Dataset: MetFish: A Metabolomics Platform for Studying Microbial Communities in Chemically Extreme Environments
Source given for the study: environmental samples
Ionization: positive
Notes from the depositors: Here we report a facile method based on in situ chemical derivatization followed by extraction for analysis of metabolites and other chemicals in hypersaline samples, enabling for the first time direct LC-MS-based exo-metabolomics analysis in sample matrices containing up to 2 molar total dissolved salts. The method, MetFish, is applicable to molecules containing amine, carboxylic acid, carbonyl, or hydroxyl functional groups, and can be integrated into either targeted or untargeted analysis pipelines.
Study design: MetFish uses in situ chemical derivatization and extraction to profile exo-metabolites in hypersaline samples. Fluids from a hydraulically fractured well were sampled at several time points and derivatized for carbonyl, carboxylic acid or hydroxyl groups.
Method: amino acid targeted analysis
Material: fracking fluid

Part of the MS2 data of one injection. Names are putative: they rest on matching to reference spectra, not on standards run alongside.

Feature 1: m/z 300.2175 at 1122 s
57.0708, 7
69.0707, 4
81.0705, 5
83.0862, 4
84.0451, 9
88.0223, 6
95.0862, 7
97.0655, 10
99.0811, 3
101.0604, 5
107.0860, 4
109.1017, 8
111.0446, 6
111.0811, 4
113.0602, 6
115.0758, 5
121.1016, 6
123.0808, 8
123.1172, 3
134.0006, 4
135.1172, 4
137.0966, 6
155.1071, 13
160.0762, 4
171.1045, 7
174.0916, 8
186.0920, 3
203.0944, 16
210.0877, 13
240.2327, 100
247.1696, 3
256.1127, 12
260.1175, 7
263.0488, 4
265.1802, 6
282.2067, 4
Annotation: Fragment formulas: 155.1071 C9H15O2+, 123.0808 C8H11O+, 109.1017 C8H13+, 97.0655 C6H9O+, 95.0862 C7H11+, 84.0451 C4H6NO+. The ion is C16H30NO4+.

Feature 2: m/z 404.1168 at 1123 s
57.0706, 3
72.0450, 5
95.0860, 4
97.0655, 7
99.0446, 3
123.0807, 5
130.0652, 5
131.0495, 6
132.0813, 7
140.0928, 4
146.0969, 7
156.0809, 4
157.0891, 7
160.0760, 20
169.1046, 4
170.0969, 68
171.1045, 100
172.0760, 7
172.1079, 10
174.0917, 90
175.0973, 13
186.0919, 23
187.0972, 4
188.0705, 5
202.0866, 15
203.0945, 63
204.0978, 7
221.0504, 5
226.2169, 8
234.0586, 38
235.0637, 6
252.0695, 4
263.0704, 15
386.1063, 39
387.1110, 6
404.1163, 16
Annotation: Peaks explained: 386.1063 C20H20NO5S+, 234.0586 C12H12NO2S+, 186.0919 C12H12NO+. Best ion formula, uncertain: C20H22NO6S+.

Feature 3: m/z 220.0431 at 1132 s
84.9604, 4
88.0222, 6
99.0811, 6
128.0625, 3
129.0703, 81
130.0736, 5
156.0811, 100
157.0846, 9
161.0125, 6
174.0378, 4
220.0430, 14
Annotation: Fragments: 156.0811 C11H10N+, 129.0703 C10H9+, 88.0222 C3H6NS+. The ion is C11H10NO2S+.

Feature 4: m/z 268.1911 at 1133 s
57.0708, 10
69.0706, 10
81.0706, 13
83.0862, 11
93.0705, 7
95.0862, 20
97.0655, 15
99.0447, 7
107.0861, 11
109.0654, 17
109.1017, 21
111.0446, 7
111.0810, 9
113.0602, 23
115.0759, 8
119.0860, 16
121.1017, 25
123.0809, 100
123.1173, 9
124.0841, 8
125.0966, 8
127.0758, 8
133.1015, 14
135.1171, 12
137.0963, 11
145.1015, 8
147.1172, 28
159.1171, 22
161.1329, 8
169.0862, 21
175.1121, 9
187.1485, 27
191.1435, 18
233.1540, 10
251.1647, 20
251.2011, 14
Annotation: Fragments: 187.1485 C14H19+, 159.1171 C12H15+, 147.1172 C11H15+, 123.0809 C8H11O+, 121.1017 C9H13+, 113.0602 C6H9O2+. C15H26NO3+; most likely C15H22O3 as [M+NH4]+. No structure assigned.

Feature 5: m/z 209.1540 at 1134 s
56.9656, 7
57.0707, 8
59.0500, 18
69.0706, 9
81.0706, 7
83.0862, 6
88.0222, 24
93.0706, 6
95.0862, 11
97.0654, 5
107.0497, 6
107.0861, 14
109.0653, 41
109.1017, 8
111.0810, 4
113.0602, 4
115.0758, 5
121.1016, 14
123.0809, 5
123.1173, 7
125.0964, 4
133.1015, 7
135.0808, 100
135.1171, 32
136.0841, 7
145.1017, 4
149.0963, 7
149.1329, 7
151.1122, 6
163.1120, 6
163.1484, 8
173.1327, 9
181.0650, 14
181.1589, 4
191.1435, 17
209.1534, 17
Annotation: Peaks explained: 191.1435 C13H19O+, 135.1171 C10H15+, 135.0808 C9H11O+, 121.1016 C9H13+, 109.0653 C7H9O+, 59.0500 C3H7O+. The ion is C13H21O2+.

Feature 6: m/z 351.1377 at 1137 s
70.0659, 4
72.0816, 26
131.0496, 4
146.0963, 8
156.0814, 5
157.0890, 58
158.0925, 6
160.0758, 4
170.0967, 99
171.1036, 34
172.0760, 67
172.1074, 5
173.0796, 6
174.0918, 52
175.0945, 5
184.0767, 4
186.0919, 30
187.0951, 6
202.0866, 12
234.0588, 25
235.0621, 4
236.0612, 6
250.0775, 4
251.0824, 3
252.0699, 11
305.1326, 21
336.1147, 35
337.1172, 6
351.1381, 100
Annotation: Main product ions: 186.0919 C12H12NO+, 172.0760 C11H10NO+. C17H23N2O4S+; most likely C17H22N2O4S as [M+H]+. No structure assigned.
Possible structures for C17H22N2O4S [M+H]+ (probability): CC(C)C(NS(=O)(=O)c1cccc2c(N(C)C)cccc12)C(=O)O, p=46%; CCCC(NS(=O)(=O)c1cccc2c(N(C)C)cccc12)C(=O)O, p=5%; something else, p=49%

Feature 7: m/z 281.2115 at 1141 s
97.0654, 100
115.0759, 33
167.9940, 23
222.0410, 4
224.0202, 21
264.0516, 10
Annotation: Fragment formulas: 115.0759 C6H11O2+, 97.0654 C6H9O+. The ion is C17H29O3+.

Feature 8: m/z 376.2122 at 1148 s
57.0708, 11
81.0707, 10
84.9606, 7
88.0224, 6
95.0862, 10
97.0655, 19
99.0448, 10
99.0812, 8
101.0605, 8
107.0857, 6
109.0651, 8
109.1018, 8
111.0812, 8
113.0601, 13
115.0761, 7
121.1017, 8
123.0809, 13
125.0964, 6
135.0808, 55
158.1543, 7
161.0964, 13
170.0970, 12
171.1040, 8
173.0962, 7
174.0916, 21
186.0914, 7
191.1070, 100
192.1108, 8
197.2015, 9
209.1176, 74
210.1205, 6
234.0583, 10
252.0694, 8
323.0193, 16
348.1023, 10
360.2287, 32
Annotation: Peaks explained: 209.1176 C12H17O3+, 191.1070 C12H15O2+, 135.0808 C9H11O+, 97.0655 C6H9O+. The ion is C21H30NO5+. Likely class: Benzene and substituted derivatives.

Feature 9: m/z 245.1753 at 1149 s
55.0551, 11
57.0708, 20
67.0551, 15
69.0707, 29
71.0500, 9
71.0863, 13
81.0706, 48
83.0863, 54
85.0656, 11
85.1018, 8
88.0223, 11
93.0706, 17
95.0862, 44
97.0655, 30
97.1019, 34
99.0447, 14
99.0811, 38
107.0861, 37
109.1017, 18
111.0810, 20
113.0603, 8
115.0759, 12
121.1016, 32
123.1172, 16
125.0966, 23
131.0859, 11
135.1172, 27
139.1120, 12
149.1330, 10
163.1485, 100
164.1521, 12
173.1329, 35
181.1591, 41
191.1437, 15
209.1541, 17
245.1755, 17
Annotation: Fragments: 163.1485 C12H19+, 95.0862 C7H11+, 83.0863 C6H11+, 81.0706 C6H9+. Level 2: Brassylic acid | C13H24O4 | [M+H]+ | O=C(O)CCCCCCCCCCCC(=O)O Branching and double-bond position are not determined by this spectrum.

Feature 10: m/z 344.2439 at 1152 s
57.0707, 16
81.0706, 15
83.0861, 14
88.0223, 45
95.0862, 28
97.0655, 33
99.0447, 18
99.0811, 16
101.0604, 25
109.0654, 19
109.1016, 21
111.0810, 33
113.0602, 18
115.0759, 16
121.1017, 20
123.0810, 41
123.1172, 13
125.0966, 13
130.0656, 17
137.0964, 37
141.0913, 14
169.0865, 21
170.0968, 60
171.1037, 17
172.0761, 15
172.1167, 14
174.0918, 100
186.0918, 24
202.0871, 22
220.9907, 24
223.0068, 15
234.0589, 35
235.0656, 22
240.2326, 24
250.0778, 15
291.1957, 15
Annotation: Peaks explained: 137.0964 C9H13O+, 123.0810 C8H11O+, 111.0810 C7H11O+, 101.0604 C5H9O2+, 97.0655 C6H9O+, 95.0862 C7H11+. The ion is C18H34NO5+.

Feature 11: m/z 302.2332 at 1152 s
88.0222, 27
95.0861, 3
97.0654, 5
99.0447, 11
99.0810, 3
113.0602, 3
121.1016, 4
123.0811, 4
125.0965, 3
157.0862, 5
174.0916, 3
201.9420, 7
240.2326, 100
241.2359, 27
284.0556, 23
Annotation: Fragment formulas: 240.2326 C15H30NO+, 157.0862 C8H13O3+, 99.0447 C5H7O2+, 97.0654 C6H9O+. The ion is C16H32NO4+.

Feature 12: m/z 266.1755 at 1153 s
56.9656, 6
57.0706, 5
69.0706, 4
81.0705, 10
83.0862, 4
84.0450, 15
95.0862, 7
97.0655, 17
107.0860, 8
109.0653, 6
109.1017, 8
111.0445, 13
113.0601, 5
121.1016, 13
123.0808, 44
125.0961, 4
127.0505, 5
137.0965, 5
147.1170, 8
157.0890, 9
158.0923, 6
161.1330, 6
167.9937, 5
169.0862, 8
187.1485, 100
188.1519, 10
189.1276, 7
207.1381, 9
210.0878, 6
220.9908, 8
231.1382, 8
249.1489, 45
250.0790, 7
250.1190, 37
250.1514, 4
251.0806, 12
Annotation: Main product ions: 249.1489 C15H21O3+, 187.1485 C14H19+. C15H24NO3+; most likely C15H20O3 as [M+NH4]+. No structure assigned.
Possible structures for C15H20O3 [M+NH4]+ (probability): Atractylenolide III, C=C1CCCC2(C)CC3(O)OC(=O)C(C)=C3CC12, p=16%; CC1=CC(=O)OC(C2=C(C)CC(=O)CC2(C)C)C1, p=6%; something else, p=78%
